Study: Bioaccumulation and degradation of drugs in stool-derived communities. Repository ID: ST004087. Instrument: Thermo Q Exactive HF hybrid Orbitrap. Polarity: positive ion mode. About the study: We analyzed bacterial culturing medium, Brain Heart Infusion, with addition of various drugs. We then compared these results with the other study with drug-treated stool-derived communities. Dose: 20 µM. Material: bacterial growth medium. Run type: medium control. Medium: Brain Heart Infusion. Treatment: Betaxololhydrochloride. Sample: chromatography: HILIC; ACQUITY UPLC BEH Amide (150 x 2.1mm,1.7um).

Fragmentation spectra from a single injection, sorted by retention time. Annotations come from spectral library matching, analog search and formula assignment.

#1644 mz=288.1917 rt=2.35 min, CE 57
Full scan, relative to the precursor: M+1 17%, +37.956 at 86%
strong (>30%): 72.0813 [C4H10N+] 86.0968 [C5H12N+] 129.1023 [C6H13N2O+] 143.1180 [C7H15N2O+] 157.0972 [C7H13N2O2+]
medium (5-30%): 55.0548 [C4H7+] 69.0704 [C5H9+] 75.0557 [C2H7N2O+] 132.1021 [C6H14NO2+] 171.1129 [C8H15N2O2+]
weak (<5%): 70.0658 [C4H8N+] 118.0864 [C5H12NO2+]
Ion C13H26N3O4+, likely [M+H]+ of C13H25N3O4; structure open. Likely class: Carboxylic acids and derivatives. Estimated probability 0.96.
Candidates for C13H25N3O4 [M+H]+, with the chance of each: Gly-Val-Leu, CC(C)CC(NC(=O)C(NC(=O)CN)C(C)C)C(=O)O, p=32%; Gly-Val-Ile, CCC(C)C(NC(=O)C(NC(=O)CN)C(C)C)C(=O)O, p=7%; none of these, p=61%

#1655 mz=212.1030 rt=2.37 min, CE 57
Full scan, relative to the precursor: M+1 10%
strong (>30%): 212.1031 [C9H14N3O3+ precursor]
medium (5-30%): 70.0657 [C4H8N+] 139.0503 [C6H7N2O2+ loss of C3H7NO] 184.1081 [C8H14N3O2+ loss of CO] 195.1129
weak (<5%): 68.0500 [C4H6N+] 69.0453 [C3H5N2+] 71.0497 [C4H7O+] 96.0810 [C6H10N+] 97.0399 [C4H5N2O+] 111.0554 [C5H7N2O+] 138.1025 [C7H12N3+ loss of C2H2O3] 140.0580 142.0862 [C7H12NO2+ loss of C2H2N2O]
Composition C9H14N3O3+; not identified further. Estimated probability 0.98.

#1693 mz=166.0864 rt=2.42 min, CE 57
strong (>30%): 120.0810 [C8H10N+ loss of CH2O2]
medium (5-30%): 103.0546 [C8H7+ loss of CH5NO2]
weak (<5%): 95.0496 [C6H7O+ loss of C3H5NO]
Level 2: Phenylalanine | C9H11NO2 | [M+H]+ | c1ccc(CC(N)C(=O)O)cc1

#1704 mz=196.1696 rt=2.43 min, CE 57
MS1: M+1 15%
strong (>30%): 196.1697 [C12H22NO+ precursor]
weak (<5%): 55.0183 [C3H3O+] 55.0548 [C4H7+] 67.0548 [C5H7+] 69.0705 [C5H9+] 70.0656 [C4H8N+] 79.0548 [C6H7+] 81.0703 [C6H9+] 83.0858 [C6H11+] 84.0448 [C4H6NO+] 84.0812 [C5H10N+] 91.0545 [C7H7+] 93.0704 [C7H9+] 95.0859 [C7H11+]
Ion C12H22NO+, likely [M+H]+ of C12H21NO; structure open. Estimated probability 0.74.
Candidates for C12H21NO [M+H]+, with the chance of each: 5-[(E)-oct-1-enyl]pyrrolidin-2-one, CCCCCCC=CC1CCC(=O)N1, p=16%; none of these, p=84%

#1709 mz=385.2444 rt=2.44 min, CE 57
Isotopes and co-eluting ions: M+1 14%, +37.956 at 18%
strong (>30%): 70.0657 [C4H8N+]
medium (5-30%): 72.0813 [C4H10N+] 86.0968 [C5H12N+] 169.1334 [C9H17N2O+] 183.1492 [C10H19N2O+] 197.1286 [C10H17N2O2+] 286.1761 [C13H24N3O4+ loss of C5H9NO] 385.2448 [C18H33N4O5+ precursor]
weak (<5%): 189.1232 [C8H17N2O3+]
Ion C18H33N4O5+, likely [M+H]+ of C18H32N4O5; structure open. Estimated probability 0.99.
Candidates for C18H32N4O5 [M+H]+, with the chance of each: CC(C)CC(NC(=O)C1CCCN1C(=O)C(N)C(C)C)C(=O)NCC(=O)O (in silico), p=14%; CCC(C)C(NC(=O)C1CCCN1C(=O)C(N)C(C)C)C(=O)NCC(=O)O (in silico), p=5%; none of these, p=81%

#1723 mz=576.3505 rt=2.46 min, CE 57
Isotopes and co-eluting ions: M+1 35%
strong (>30%): 70.0657 [C4H8N+] 110.0716 [C5H8N3+] 251.1504 326.2077 [C16H28N3O4+] 576.3513 [C28H46N7O6+ precursor]
medium (5-30%): 83.0609 [C4H7N2+] 93.0452 [C5H5N2+] 95.0608 [C5H7N2+] 116.0709 [C5H10NO2+] 178.1338 [C10H16N3+] 183.1492 [C10H19N2O+] 211.1443 [C11H19N2O2+] 223.1558 [C11H19N4O+] 461.2876 [C23H37N6O4+]
Ion C28H46N7O6+, likely [M+H]+ of C28H45N7O6; structure open. Likely class: Polypeptides. Estimated probability 0.97.
Candidates for C28H45N7O6 [M+H]+, with the chance of each: CC(C)CC(NC(=O)C1CCCN1C(=O)C(CC(C)C)NC(=O)C(N)Cc1cnc[nH]1)C(=O)N1CCCC1C(=O)O, p=30%; CC(C)CC(N)C(=O)NC(Cc1cnc[nH]1)C(=O)N1CCCC1C(=O)NC(CC(C)C)C(=O)N1CCCC1C(=O)O (in silico), p=4%; none of these, p=66%

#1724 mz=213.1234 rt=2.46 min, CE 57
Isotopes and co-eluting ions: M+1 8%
strong (>30%): 123.0919 [C7H11N2+ loss of C3H6O3] 213.1236 [C10H17N2O3+ precursor]
medium (5-30%): 70.0657 [C4H8N+] 72.0813 [C4H10N+] 86.0969 [C5H12N+] 108.0686 [C6H8N2+•] 121.0762 [C7H9N2+ loss of C3H8O3] 122.0839
Composition C10H17N2O3+; not identified further. Estimated probability 0.99.

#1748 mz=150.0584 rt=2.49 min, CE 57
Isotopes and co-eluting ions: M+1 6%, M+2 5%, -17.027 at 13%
strong (>30%): 56.0501 [C3H6N+ loss of C2H6O2S] 61.0112 [C2H5S+ loss of C3H7NO2] 104.0532 [C4H10NS+ loss of CH2O2] 133.0320 [C5H9O2S+ loss of NH3]
medium (5-30%): 74.0242 [C2H4NO2+ loss of C3H8S] 74.0607 [C3H8NO+ loss of C2H4OS] 87.0267 [C4H7S+ loss of CH5NO2] 102.0554 [C4H8NO2+ loss of CH4S] 150.0585 [C5H12NO2S+ precursor]
Neutral formula C5H11NO2S ([M+H]+); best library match Methionine, SMILES CSCCC(N)C(=O)O.

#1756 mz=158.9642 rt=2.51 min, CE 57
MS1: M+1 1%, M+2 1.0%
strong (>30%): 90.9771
Unknown.

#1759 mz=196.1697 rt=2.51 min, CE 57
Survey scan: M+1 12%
strong (>30%): 196.1697 [C12H22NO+ precursor]
weak (<5%): 55.0548 [C4H7+] 56.0500 [C3H6N+] 67.0548 [C5H7+] 69.0705 [C5H9+] 70.0658 [C4H8N+] 79.0548 [C6H7+] 81.0704 [C6H9+] 83.0859 [C6H11+] 84.0449 [C4H6NO+] 84.0811 [C5H10N+] 91.0545 [C7H7+] 93.0700 [C7H9+] 95.0860 [C7H11+]
Composition C12H22NO+; not identified further. Estimated probability 1.00.

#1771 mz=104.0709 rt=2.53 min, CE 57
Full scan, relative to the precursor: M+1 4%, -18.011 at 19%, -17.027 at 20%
strong (>30%): 69.0340 [C4H5O+ loss of H2O + NH3] 87.0445 [C4H7O2+ loss of NH3]
medium (5-30%): 86.0605 [C4H8NO+ loss of H2O] 104.0708 [C4H10NO2+ precursor]
Ion C4H10NO2+, likely [M+H]+ of C4H9NO2; structure open. Estimated probability 0.95.
Candidates for C4H9NO2 [M+H]+, with the chance of each: gamma-Aminobutyric acid, NCCCC(=O)O, p=37%; none of these, p=63%

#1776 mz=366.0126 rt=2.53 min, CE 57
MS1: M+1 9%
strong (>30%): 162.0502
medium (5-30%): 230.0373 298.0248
No confident match or formula.

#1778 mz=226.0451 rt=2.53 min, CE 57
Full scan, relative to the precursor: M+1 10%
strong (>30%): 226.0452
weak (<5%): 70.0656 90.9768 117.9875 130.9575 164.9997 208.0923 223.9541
Unknown.

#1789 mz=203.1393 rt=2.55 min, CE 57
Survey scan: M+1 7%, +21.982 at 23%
strong (>30%): 86.0969 [C5H12N+]
medium (5-30%): 69.0705 [C5H9+] 132.1021 [C6H14NO2+ loss of C3H5NO]
weak (<5%): 203.1405 [C9H19N2O3+ precursor]
Ion C9H19N2O3+, likely [M+H]+ of C9H18N2O3; structure open. Estimated probability 0.99.
Candidates for C9H18N2O3 [M+H]+, with the chance of each: Ala-Ile, CCC(C)C(NC(=O)C(C)N)C(=O)O, p=24%; Ala-Leu, CC(C)CC(NC(=O)C(C)N)C(=O)O, p=4%; none of these, p=72%

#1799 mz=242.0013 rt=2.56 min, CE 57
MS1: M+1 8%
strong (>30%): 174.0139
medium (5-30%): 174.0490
Unassigned.

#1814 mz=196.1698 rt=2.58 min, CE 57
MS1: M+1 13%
strong (>30%): 196.1698 [C12H22NO+ precursor]
medium (5-30%): 55.0548 [C4H7+] 67.0548 [C5H7+] 81.0704 [C6H9+]
weak (<5%): 56.0500 [C3H6N+] 69.0705 [C5H9+] 70.0657 [C4H8N+] 79.0548 [C6H7+] 83.0861 [C6H11+] 84.0449 [C4H6NO+] 84.0813 [C5H10N+] 91.0548 [C7H7+] 93.0701 [C7H9+] 95.0860 [C7H11+]
Ion C12H22NO+, likely [M+H]+ of C12H21NO; structure open. Estimated probability 0.75.
Candidates for C12H21NO [M+H]+, with the chance of each: 5-[(E)-oct-1-enyl]pyrrolidin-2-one, CCCCCCC=CC1CCC(=O)N1, p=16%; none of these, p=84%

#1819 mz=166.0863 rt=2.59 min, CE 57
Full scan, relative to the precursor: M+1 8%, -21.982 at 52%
strong (>30%): 120.0810 [C8H10N+ loss of CH2O2]
medium (5-30%): 103.0546 [C8H7+ loss of CH5NO2]
weak (<5%): 95.0495 [C6H7O+ loss of C3H5NO]
Phenylalanine, C9H11NO2, [M+H]+, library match (level 2). SMILES NC(Cc1ccccc1)C(=O)O

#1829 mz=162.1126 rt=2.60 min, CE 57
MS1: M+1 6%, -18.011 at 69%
strong (>30%): 103.0393 [C4H7O3+ loss of C3H9N] 162.1126 [C7H16NO3+ precursor]
medium (5-30%): 60.0814 [C3H10N+] 85.0289 [C4H5O2+ loss of C3H11NO] 102.0916 [C5H12NO+ loss of C2H4O2]
weak (<5%): 57.0341 [C3H5O+] 58.0658 [C3H8N+] 59.0736 98.0605 [C5H8NO+ loss of C2H8O2]
Composition C7H16NO3+; not identified further. Estimated probability 1.00.

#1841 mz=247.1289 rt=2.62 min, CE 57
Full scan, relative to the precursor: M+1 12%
strong (>30%): 86.0969 [C5H12N+]
medium (5-30%): 70.0656 [C4H8N+]
Level 3: related to the [M+H]+ ion of Leu-Glu, CC(C)CC(N)C(=O)NC(CCC(=O)O)C(=O)O, with -CH2 (-14.0157 Da). Likely C10H18N2O5, observed as [M+H]+. Suggests one CH2 fewer (demethylated form or lower homolog). The formula is firmer than the structure.

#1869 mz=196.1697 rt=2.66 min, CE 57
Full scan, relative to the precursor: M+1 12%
strong (>30%): 196.1696 [C12H22NO+ precursor]
medium (5-30%): 67.0548 [C5H7+]
weak (<5%): 55.0548 [C4H7+] 56.0500 [C3H6N+] 69.0704 [C5H9+] 70.0656 [C4H8N+] 79.0547 [C6H7+] 81.0704 [C6H9+] 83.0861 [C6H11+] 84.0448 [C4H6NO+] 84.0810 [C5H10N+] 91.0544 [C7H7+] 93.0702 [C7H9+] 95.0859 [C7H11+]
Composition C12H22NO+; not identified further. Estimated probability 1.00.

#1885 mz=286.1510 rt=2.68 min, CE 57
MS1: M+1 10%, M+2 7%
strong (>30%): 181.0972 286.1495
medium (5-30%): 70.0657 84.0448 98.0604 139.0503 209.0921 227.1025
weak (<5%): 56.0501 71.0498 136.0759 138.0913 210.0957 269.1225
No annotation.

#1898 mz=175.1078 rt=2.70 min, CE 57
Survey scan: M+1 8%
strong (>30%): 84.0813 [C5H10N+ loss of C2H5NO3] 112.0760 [C6H10NO+ loss of CH5NO2]
medium (5-30%): 56.0501 [C3H6N+] 70.0657 [C4H8N+] 175.1077 [C7H15N2O3+ precursor]
weak (<5%): 72.0814 [C4H10N+]
Composition C7H15N2O3+; not identified further. Likely class: Carboxylic acids and derivatives. Estimated probability 0.99.
Candidates for C7H14N2O3 [M+H]+, with the chance of each: N-epsilon-Formyl-L-lysine, NC(CCCCNC=O)C(=O)O, p=27%; none of these, p=73%

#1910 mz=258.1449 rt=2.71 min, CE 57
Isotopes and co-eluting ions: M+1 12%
strong (>30%): 84.0449 [C4H6NO+] 84.0812 [C5H10N+] 258.1448 [C11H20N3O4+ precursor]
medium (5-30%): 56.0501 [C3H6N+] 67.0548 [C5H7+] 112.0760 [C6H10NO+] 129.1024 [C6H13N2O+] 139.0503 [C6H7N2O2+] 195.1128 [C10H15N2O2+ loss of CH5NO2] 223.1078 [C11H15N2O3+ loss of H2O + NH3] 241.1181 [C11H17N2O4+ loss of NH3]
weak (<5%): 97.0400 [C4H5N2O+] 116.0708 [C5H10NO2+] 240.1340 [C11H18N3O3+ loss of H2O]
Ion C11H20N3O4+, likely [M+H]+ of C11H19N3O4; structure open. Estimated probability 0.72.

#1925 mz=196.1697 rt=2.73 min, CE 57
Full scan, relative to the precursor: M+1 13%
strong (>30%): 196.1697 [C12H22NO+ precursor]
medium (5-30%): 55.0548 [C4H7+] 67.0548 [C5H7+]
weak (<5%): 56.0499 [C3H6N+] 69.0704 [C5H9+] 70.0657 [C4H8N+] 79.0548 [C6H7+] 81.0704 [C6H9+] 83.0858 [C6H11+] 84.0449 [C4H6NO+] 84.0813 [C5H10N+] 91.0547 [C7H7+] 93.0701 [C7H9+] 95.0859 [C7H11+]
Ion C12H22NO+, likely [M+H]+ of C12H21NO; structure open. Estimated probability 0.75.
Candidates for C12H21NO [M+H]+, with the chance of each: 5-[(E)-oct-1-enyl]pyrrolidin-2-one, CCCCCCC=CC1CCC(=O)N1, p=16%; none of these, p=84%

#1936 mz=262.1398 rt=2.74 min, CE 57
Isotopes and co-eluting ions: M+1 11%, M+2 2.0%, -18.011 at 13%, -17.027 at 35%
strong (>30%): 72.0813 [C4H10N+] 129.1024 [C6H13N2O+] 157.0973 [C7H13N2O2+]
medium (5-30%): 55.0548 [C4H7+] 106.0502 [C3H8NO3+] 244.1299 [C10H18N3O4+ loss of H2O]
weak (<5%): 60.0449 [C2H6NO+]
Ion C10H20N3O5+, likely [M+H]+ of C10H19N3O5; structure open. Likely class: Polypeptides. Estimated probability 1.00.
Candidates for C10H19N3O5 [M+H]+, with the chance of each: Gly-Val-Ser, CC(C)C(NC(=O)CN)C(=O)NC(CO)C(=O)O, p=23%; Val-Gly-Ser, CC(C)C(N)C(=O)NCC(=O)NC(CO)C(=O)O, p=6%; none of these, p=71%

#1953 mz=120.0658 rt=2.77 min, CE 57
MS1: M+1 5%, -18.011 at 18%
strong (>30%): 56.0501 [C3H6N+ loss of CH2O2 + H2O] 74.0606 [C3H8NO+ loss of CH2O2]
medium (5-30%): 91.0547 102.0553 [C4H8NO2+ loss of H2O] 103.0546 120.0654 [C4H10NO3+ precursor]
weak (<5%): 53.0392 57.0341 [C3H5O+ loss of CH5NO2] 93.0703
Composition C4H10NO3+; not identified further. Possibly formed in the source. Estimated probability 1.00.

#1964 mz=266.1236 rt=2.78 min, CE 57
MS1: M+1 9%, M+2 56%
strong (>30%): 248.1131 [C10H18NO6+ loss of H2O] 266.1239 [C10H20NO7+ precursor]
medium (5-30%): 69.0340 [C4H5O+] 70.0657 [C4H8N+] 86.0605 [C4H8NO+] 87.0445 [C4H7O2+] 97.0288 [C5H5O2+] 98.0605 [C5H8NO+] 116.0711 [C5H10NO2+] 128.0709 [C6H10NO2+] 137.1075 182.0812 [C9H12NO3+ loss of CH8O4] 221.1648 230.1025 [C10H16NO5+ loss of 2 H2O]
Ion C10H20NO7+, likely [M+H]+ of C10H19NO7; structure open. Estimated probability 0.98.
Candidates for C10H19NO7 [M+H]+, with the chance of each: 1-[(3-carboxypropyl)amino]-1-deoxy-fructofuranose, O=C(O)CCCNCC1(O)OC(CO)C(O)C1O, p=30%; O=C(O)CCCNCC1(O)OCC(O)C(O)C1O, p=9%; O=C(O)CCCNC1C(O)OC(CO)C(O)C1O, p=6%; O=C(O)CCCNCC(=O)C(O)C(O)C(O)CO, p=4%; O=C(O)CCCNCC1OC(O)(CO)C(O)C1O, p=3%; none of these, p=48%

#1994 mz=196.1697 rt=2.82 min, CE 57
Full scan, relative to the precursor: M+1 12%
strong (>30%): 196.1697 [C12H22NO+ precursor]
medium (5-30%): 67.0548 [C5H7+]
weak (<5%): 55.0548 [C4H7+] 56.0500 [C3H6N+] 69.0704 [C5H9+] 70.0657 [C4H8N+] 79.0547 [C6H7+] 81.0703 [C6H9+] 83.0858 [C6H11+] 84.0449 [C4H6NO+] 84.0811 [C5H10N+] 91.0547 [C7H7+] 93.0701 [C7H9+] 95.0859 [C7H11+]
Composition C12H22NO+; not identified further. Estimated probability 1.00.

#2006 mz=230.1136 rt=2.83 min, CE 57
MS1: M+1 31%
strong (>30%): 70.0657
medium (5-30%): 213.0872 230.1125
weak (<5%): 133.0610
Unassigned.

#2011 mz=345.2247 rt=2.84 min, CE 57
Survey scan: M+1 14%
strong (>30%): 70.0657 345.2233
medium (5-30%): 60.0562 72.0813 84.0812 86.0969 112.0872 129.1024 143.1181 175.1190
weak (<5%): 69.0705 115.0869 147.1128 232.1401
No confident match or formula.

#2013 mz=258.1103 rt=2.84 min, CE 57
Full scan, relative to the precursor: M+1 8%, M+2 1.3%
strong (>30%): 104.1073 [C5H14NO+] 258.1105 [C8H21NO6P+ precursor]
medium (5-30%): 60.0813 [C3H10N+] 71.0734 84.0814 86.0969 [C5H12N+] 98.9846 [H4O4P+] 125.0000 [C2H6O4P+] 184.0733 [C5H15NO4P+ loss of C3H6O2]
[M+H]+ of Glycero-3-phosphocholine (C8H20NO6P); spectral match. C[N+](C)(C)CCOP(=O)([O-])OCC(O)CO

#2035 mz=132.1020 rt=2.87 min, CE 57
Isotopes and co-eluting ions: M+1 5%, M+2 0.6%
strong (>30%): 86.0969 [C5H12N+ loss of CH2O2]
medium (5-30%): 69.0706 [C5H9+ loss of CH5NO2]
Composition C6H14NO2+; not identified further. Possibly formed in the source. Estimated probability 1.00.

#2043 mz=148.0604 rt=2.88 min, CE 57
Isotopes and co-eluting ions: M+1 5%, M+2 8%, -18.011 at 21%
strong (>30%): 84.0449 [C4H6NO+ loss of CH2O2 + H2O]
medium (5-30%): 56.0501 [C3H6N+ loss of C2H4O4] 82.0531 102.0553 [C4H8NO2+ loss of CH2O2] 130.0501 [C5H8NO3+ loss of H2O]
[M+H]+, C5H9NO4, C(CC(=O)O)C(N)C(=O)O, glutamic acid [level 2] No standard was run, so an isomer is possible.
